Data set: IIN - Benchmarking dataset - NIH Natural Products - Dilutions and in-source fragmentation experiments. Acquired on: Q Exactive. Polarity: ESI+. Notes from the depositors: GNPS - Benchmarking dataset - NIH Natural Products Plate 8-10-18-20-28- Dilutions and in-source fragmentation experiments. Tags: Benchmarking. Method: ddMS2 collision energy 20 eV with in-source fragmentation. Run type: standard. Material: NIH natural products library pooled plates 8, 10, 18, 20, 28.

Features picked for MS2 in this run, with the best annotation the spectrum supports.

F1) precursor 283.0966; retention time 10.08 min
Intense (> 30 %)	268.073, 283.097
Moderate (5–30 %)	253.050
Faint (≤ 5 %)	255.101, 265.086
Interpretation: Composition C17H15O4+; not identified further. Confidence 1.00.
Annotated peaks: 253.050: C15H9O4+ (loss of C2H6) | 268.073: C16H12O4+• | 283.097: precursor

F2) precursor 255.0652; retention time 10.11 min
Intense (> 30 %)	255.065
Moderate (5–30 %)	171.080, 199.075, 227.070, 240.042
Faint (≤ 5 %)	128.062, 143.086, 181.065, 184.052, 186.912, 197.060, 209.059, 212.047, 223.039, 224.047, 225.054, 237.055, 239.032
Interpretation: Composition C15H11O4+; not identified further. Confidence 0.99.
Annotated peaks: 171.080: C12H11O+ (loss of C3O3) | 181.065: C13H9O+ (loss of C2H2O3) | 197.060: C13H9O2+ (loss of C2H2O2) | 199.075: C13H11O2+ (loss of C2O2) | 209.059: C14H9O2+ (loss of CH2O2) | 212.047: C13H8O3+• | 227.070: C14H11O3+ (loss of CO) | 237.055: C15H9O3+ (loss of H2O) | 240.042: C14H8O4+• | 255.065: precursor

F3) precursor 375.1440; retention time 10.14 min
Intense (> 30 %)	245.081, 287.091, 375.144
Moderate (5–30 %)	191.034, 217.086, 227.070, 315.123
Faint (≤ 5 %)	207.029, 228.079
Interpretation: C20H23O7+; most likely C20H22O7 as [M+H]+. No structure assigned. Likely class: Coumarins and derivatives. Confidence 1.00.
Ranked candidates for C20H22O7 [M+H]+: 23% CC(=O)OC(C)(C)C1Oc2cc3oc(=O)ccc3cc2C1OC(=O)C(C)C | 10% CC(=O)OC1c2cc3ccc(=O)oc3cc2OC1C(C)(C)OC(=O)C(C)C (in silico) | 4% CC(=O)OC(C)(C)C1Oc2ccc3ccc(=O)oc3c2C1OC(=O)C(C)C | 63% not listed
Annotated peaks: 191.034: C10H7O4+ | 217.086: C13H13O3+ | 227.070: C14H11O3+ | 245.081: C14H13O4+ | 287.091: C16H15O5+ (loss of C4H8O2) | 315.123: C18H19O5+ (loss of C2H4O2) | 375.144: precursor

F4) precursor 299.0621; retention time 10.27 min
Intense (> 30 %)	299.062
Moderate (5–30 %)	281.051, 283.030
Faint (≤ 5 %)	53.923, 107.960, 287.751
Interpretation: Unassigned.

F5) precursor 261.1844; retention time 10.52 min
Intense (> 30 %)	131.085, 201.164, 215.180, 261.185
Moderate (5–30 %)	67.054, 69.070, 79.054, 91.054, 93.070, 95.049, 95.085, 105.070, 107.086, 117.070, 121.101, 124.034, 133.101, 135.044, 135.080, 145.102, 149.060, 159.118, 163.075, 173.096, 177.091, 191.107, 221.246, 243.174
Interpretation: Composition C17H25O2+; not identified further. Confidence 0.99.
Annotated peaks: 67.054: C5H7+ | 69.070: C5H9+ | 79.054: C6H7+ | 91.054: C7H7+ | 93.070: C7H9+ | 95.049: C6H7O+ | 95.085: C7H11+ | 105.070: C8H9+ | 107.086: C8H11+ | 117.070: C9H9+ | 121.101: C9H13+ | 131.085: C10H11+ | 133.101: C10H13+ | 135.044: C8H7O2+ | 135.080: C9H11O+ | 145.102: C11H13+ | 149.060: C9H9O2+ | 159.118: C12H15+ | 163.075: C10H11O2+ (loss of C7H14) | 173.096: C12H13O+ (loss of C5H12O) | 177.091: C11H13O2+ (loss of C6H12) | 191.107: C12H15O2+ (loss of C5H10) | 201.164: C15H21+ (loss of C2H4O2) | 215.180: C16H23+ (loss of CH2O2) | 243.174: C17H23O+ (loss of H2O) | 261.185: precursor
